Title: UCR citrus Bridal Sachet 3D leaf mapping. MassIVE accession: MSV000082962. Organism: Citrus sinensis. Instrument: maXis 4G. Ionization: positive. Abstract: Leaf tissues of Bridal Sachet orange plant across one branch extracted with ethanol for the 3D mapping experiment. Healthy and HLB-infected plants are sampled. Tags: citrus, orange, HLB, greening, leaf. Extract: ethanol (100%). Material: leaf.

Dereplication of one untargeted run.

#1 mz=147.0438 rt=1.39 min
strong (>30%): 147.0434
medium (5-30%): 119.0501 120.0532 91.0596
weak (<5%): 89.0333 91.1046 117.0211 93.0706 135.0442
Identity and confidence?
The ion is C9H7O2+. Confidence 0.92.
Fragment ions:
119.0501 = C8H7O+ (loss of CO)
147.0434 = precursor

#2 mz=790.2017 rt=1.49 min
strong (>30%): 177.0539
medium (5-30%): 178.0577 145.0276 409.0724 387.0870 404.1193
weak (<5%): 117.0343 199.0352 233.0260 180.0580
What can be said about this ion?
C32H40NO22+; most likely C16H18O11 as [2M+NH4]+. No structure assigned. This ion alone may not settle the call. Confidence 0.91.
Fragment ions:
145.0276 = C9H5O2+
177.0539 = C10H9O3+
387.0870 = C23H15O6+
404.1193 = C16H22NO11+

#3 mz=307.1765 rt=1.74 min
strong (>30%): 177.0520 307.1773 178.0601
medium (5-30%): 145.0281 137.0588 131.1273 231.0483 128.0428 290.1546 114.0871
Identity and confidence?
C15H23N4O3+; most likely C15H22N4O3 as [M+H]+. No structure assigned. Class: Cinnamic acids and derivatives. Confidence 0.96.
Ranked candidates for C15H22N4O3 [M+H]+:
Feruloyl agmatine, COc1cc(C=CC(=O)NCCCCNC(=N)N)ccc1O 0.21
none of these 0.79
Fragment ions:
137.0588 = C8H9O2+ (loss of C7H14N4O)
145.0281 = C9H5O2+ (loss of C6H18N4O)
177.0520 = C8H7N3O2+•
178.0601 = C8H8N3O2+ (loss of C7H15NO)
307.1773 = precursor

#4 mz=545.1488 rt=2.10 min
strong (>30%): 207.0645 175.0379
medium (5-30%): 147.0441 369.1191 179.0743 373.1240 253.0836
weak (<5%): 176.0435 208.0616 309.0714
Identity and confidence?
The ion is C23H29O15+. Confidence 0.98.
Fragment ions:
147.0441 = C9H7O2+
175.0379 = C10H7O3+
207.0645 = C11H11O4+
369.1191 = C17H21O9+ (loss of C6H8O6)

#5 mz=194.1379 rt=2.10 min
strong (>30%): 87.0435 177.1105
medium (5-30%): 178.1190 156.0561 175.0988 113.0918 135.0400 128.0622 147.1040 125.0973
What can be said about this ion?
The ion is C8H20NO4+. Confidence 0.93.
Fragment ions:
87.0435 = C4H7O2+ (loss of C4H13NO2)

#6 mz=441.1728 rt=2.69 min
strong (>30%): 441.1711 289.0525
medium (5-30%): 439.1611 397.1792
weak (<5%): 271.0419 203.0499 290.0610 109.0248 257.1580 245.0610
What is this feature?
C19H30NaO10+; most likely C19H30O10 as [M+Na]+. No structure assigned. Confidence 0.93.
Fragment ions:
109.0248 = C4H6NaO2+
271.0419 = C9H12NaO8+ (loss of C10H18O2)
289.0525 = C9H14NaO9+ (loss of C10H16O)
441.1711 = precursor

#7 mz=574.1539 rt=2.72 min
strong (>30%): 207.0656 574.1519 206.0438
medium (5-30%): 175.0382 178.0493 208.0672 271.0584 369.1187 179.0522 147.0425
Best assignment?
C27H28NO13+; most likely C27H27NO13 as [M+H]+. No structure assigned. Class: Organooxygen compounds. Confidence 0.90.
Fragment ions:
175.0382 = C10H7O3+
178.0493 = C9H8NO3+
206.0438 = C10H8NO4+
207.0656 = C11H11O4+
271.0584 = C15H11O5+
369.1187 = C17H21O9+
574.1519 = precursor

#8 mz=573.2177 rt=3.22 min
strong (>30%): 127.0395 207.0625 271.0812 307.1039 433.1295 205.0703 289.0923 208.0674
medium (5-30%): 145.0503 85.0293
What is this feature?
The ion is C26H37O14+. Confidence 0.92.
Fragment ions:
85.0293 = C4H5O2+
127.0395 = C6H7O3+
145.0503 = C6H9O4+
205.0703 = C8H13O6+
271.0812 = C12H15O7+
289.0923 = C12H17O8+
307.1039 = C12H19O9+

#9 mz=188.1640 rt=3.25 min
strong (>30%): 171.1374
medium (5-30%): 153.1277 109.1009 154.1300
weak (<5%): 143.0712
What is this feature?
The ion is C10H22NO2+. Confidence 1.00.
Fragment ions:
109.1009 = C8H13+ (loss of C2H9NO2)
153.1277 = C10H17O+ (loss of H2O + NH3)
171.1374 = C10H19O2+ (loss of NH3)

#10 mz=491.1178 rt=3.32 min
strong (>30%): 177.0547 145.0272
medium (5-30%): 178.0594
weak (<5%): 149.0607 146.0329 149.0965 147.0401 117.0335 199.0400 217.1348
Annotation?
The ion is C23H23O12+. Confidence 0.98.
Fragment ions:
145.0272 = C9H5O2+
177.0547 = C10H9O3+

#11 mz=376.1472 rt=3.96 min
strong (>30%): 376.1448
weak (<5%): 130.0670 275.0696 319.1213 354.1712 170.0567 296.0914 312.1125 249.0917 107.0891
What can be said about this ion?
No annotation.

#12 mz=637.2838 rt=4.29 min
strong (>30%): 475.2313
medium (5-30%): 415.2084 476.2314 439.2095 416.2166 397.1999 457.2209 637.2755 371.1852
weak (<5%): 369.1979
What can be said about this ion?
C32H45O13+; most likely C32H44O13 as [M+H]+. No structure assigned. Confidence 0.91.
Fragment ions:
371.1852 = C22H27O5+
397.1999 = C24H29O5+
415.2084 = C24H31O6+
416.2166 = C24H32O6+•
439.2095 = C26H31O6+ (loss of C6H14O7)
457.2209 = C26H33O7+ (loss of C6H12O6)
475.2313 = C26H35O8+ (loss of C6H10O5)

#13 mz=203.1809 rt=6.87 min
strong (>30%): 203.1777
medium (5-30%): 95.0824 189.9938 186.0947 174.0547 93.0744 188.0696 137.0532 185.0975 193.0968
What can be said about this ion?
No confident match or formula.

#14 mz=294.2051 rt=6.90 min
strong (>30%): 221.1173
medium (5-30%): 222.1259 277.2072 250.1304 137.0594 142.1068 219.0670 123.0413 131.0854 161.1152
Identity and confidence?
The ion is C17H28NO3+. Confidence 1.00.
Fragment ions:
131.0854 = C10H11+ (loss of C7H17NO3)
137.0594 = C8H9O2+ (loss of C9H19NO)
221.1173 = C13H17O3+ (loss of C4H11N)
222.1259 = C13H18O3+•

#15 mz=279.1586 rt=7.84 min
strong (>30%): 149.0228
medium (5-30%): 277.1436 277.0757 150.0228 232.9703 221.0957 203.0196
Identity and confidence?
C16H23O4+; most likely C16H22O4 as [M+H]+. No structure assigned. Class: Benzene and substituted derivatives. Confidence 0.91.
Ranked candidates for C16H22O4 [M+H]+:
Diisobutyl phthalate, CC(C)COC(=O)c1ccccc1C(=O)OCC(C)C 0.20
Octyl hydrogen phthalate, CCCCCCCCOC(=O)c1ccccc1C(=O)O 0.05
Dibutyl phthalate, CCCCOC(=O)c1ccccc1C(=O)OCCCC 0.04
none of these 0.71
Fragment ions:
149.0228 = C8H5O3+ (loss of C8H18O)

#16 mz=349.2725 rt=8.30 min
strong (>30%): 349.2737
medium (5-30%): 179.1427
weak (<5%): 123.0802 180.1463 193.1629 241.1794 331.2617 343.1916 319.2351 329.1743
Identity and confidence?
C22H37O3+; most likely C22H36O3 as [M+H]+. No structure assigned. Confidence 0.94.
Ranked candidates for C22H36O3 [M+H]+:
12,15-Epoxy-13,14-dimethyleicosa-10,12,14-trienoic acid, CCCCCc1oc(C=CCCCCCCCCC(=O)O)c(C)c1C 0.50
10-(4-octylfuran-3-yl)dec-8-enoic acid, CCCCCCCCc1cocc1CC=CCCCCCCC(=O)O 0.04
none of these 0.46
Fragment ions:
123.0802 = C8H11O+
179.1427 = C12H19O+ (loss of C10H18O2)
241.1794 = C14H25O3+ (loss of C8H12)
331.2617 = C22H35O2+ (loss of H2O)
349.2737 = precursor
